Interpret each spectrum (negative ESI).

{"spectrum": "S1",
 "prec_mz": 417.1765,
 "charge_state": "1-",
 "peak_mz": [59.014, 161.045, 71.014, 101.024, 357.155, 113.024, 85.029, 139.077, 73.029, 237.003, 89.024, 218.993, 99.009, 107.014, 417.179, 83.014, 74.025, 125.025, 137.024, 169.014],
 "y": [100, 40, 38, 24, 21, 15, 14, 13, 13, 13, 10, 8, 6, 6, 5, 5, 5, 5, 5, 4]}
The ion is C19H29O10-. Confidence 1.00. Energy setting: 27.5.

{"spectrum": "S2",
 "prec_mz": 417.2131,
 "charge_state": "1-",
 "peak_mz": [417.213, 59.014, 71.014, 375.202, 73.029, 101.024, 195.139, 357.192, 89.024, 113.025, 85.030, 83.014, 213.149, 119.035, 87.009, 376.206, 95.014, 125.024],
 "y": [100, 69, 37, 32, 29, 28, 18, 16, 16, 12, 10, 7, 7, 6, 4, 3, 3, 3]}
Assigned ions: 375.202 C18H31O8-, 195.139 C12H19O2-, 101.024 C4H5O3-, 73.029 C3H5O2-, 71.014 C3H3O2-, 59.014 C2H3O2-. The ion is C20H33O9-. Class: Fatty Acyls. Confidence 1.00. Energy setting: 27.5.

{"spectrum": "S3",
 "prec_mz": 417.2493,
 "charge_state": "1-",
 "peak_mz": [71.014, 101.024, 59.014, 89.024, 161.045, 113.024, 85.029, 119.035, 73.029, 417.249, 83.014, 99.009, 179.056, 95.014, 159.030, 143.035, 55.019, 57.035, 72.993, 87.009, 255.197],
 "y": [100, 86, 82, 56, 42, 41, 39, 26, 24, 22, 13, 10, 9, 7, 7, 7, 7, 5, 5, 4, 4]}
The ion is C21H37O8-. Class: Prenol lipids. Confidence 1.00. Energy setting: 27.5.

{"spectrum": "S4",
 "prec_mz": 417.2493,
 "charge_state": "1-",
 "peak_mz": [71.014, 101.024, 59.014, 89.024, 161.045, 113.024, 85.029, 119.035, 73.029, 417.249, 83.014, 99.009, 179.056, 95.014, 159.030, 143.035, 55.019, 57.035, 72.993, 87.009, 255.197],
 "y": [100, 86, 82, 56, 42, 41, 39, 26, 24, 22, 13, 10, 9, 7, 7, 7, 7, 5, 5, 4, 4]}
The ion is C21H37O8-. Class: Prenol lipids. Confidence 1.00. Energy setting: 27.5.

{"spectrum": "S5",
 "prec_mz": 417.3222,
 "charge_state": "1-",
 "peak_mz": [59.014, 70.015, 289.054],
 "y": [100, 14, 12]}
The ion is C23H45O6-. Confidence 0.91. Energy setting: 27.5.

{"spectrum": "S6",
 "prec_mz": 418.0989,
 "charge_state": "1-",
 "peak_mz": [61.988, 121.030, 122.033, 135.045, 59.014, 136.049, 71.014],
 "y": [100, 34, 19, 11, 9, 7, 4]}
Fragment formulas: 135.045 C8H7O2-, 121.030 C7H5O2-. The ion is best explained as C16H20NO12-. Energy setting: 27.5.

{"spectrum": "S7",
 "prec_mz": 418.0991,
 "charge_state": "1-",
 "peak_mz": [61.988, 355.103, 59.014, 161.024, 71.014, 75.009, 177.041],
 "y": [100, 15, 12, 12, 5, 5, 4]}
Precursor ion composition C16H20NO12-; no structure assigned. Energy setting: 27.5.

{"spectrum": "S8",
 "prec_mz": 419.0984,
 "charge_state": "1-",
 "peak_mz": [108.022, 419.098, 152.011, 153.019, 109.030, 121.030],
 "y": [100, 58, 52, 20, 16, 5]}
C20H19O10-; most likely C20H20O10 as [M-H]-. No structure assigned. Class: Organooxygen compounds. Confidence 1.00. Energy setting: 27.5.
Chance of each structure for C20H20O10 [M-H]-: O=C(OCC1OC(Oc2ccc(O)c(C(=O)O)c2)C(O)C(O)C1O)c1ccccc1, p=0.47; other, p=0.53

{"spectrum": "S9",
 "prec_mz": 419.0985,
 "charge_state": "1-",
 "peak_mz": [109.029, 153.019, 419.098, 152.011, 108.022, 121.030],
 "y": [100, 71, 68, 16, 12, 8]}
C20H19O10-; most likely C20H20O10 as [M-H]-. No structure assigned. Confidence 0.99. Energy setting: 27.5.

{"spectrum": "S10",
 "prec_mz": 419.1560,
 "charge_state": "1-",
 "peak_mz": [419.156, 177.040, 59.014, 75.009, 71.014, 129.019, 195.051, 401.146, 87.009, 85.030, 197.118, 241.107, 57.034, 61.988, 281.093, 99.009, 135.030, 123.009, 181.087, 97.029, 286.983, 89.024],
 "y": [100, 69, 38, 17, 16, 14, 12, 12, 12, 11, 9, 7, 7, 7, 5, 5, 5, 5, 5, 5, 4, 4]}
C18H27O11-; most likely C18H28O11 as [M-H]-. No structure assigned. Confidence 0.99. Energy setting: 27.5.

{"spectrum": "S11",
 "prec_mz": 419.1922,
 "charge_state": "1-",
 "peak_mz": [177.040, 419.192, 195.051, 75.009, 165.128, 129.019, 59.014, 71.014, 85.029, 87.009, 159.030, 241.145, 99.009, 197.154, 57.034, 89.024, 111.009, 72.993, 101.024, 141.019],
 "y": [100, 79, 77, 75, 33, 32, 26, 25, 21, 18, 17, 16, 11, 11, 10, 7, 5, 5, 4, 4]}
C19H31O10-; most likely C19H32O10 as [M-H]-. No structure assigned. Confidence 1.00. Energy setting: 27.5.

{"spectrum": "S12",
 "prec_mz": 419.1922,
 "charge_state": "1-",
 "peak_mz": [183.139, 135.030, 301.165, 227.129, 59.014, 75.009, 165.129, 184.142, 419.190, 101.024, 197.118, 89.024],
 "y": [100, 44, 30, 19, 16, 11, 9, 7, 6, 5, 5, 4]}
Main product ions: 183.139 C11H19O2-, 135.030 C4H7O5-. The ion is C19H31O10-. Confidence 0.99. Energy setting: 27.5.

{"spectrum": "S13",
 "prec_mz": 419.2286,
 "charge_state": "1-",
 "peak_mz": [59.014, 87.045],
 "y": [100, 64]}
The ion is C20H35O9-. Confidence 0.97. Energy setting: 27.5.

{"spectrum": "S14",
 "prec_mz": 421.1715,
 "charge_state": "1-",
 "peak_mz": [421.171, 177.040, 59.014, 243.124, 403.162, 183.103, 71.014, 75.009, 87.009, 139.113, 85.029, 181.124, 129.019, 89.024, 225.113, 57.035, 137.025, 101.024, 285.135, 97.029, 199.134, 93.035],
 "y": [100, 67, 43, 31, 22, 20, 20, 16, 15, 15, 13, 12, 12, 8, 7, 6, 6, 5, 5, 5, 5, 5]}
Assigned ions: 177.040 C6H9O6-, 59.014 C2H3O2-. The ion is C18H29O11-. Confidence 0.97. Energy setting: 27.5.

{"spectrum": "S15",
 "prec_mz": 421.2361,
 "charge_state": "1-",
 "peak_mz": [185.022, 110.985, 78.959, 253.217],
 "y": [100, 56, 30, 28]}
C20H38O7P-; most likely C20H39O7P as [M-H]-. No structure assigned. Class: Glycerophospholipids. Confidence 0.93. Energy setting: 27.5.
Chance of each structure for C20H39O7P [M-H]-: CCCCCCC=CCCCCCCCC(=O)OCC(O)COP(=O)(O)OC (in silico), p=0.17; other, p=0.83

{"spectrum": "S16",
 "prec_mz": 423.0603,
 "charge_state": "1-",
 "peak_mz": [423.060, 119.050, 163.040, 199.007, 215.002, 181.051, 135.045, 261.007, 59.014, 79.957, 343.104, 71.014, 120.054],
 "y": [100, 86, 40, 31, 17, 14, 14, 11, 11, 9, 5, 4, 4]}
Fragment formulas: 215.002 C8H7O5S-, 199.007 C8H7O4S-, 181.051 C9H9O4-, 163.040 C9H7O3-, 135.045 C8H7O2-, 119.050 C8H7O-. C15H19O12S-; most likely C15H20O12S as [M-H]-. No structure assigned. Confidence 0.99. Energy setting: 27.5.
Chance of each structure for C15H20O12S [M-H]-: O=C(O)C(Cc1ccc(OS(=O)(=O)O)cc1)OC1OC(CO)C(O)C(O)C1O (in silico), p=0.10; O=C(OC1OC(CO)C(O)C(O)C1O)C(O)Cc1ccc(OS(=O)(=O)O)cc1 (in silico), p=0.06; other, p=0.84

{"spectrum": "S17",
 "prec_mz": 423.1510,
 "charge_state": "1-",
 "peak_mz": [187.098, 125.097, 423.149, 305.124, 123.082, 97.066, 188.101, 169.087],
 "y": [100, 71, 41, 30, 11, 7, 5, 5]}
Ion formula probably C17H27O12-. Confidence 0.80. Energy setting: 27.5.

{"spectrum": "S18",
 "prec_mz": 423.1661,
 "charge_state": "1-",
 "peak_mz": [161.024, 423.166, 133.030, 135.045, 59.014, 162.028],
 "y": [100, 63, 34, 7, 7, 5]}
Assigned ions: 161.024 C9H5O3-, 135.045 C8H7O2-, 133.030 C8H5O2-, 59.014 C2H3O2-. C21H27O9-; most likely C21H28O9 as [M-H]-. No structure assigned. Confidence 0.99. Energy setting: 27.5.

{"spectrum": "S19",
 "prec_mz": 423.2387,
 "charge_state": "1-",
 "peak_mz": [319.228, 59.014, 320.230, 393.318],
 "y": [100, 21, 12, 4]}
Fragments: 319.228 C20H31O3-, 59.014 C2H3O2-. The ion is C23H35O7-. Confidence 0.98. Energy setting: 27.5.

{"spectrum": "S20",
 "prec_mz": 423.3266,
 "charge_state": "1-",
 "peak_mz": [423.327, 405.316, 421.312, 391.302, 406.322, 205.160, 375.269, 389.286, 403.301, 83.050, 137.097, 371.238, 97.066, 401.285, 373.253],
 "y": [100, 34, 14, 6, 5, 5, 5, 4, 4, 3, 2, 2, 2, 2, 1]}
C29H43O2-; most likely C29H44O2 as [M-H]-. No structure assigned. Confidence 0.84. Energy setting: 27.5.

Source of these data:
Study organism: Rosa multiflora
MS platform: Q Exactive
Study: Reference metabolome of Rosa multiflora, several tissues, redundant spectra removed
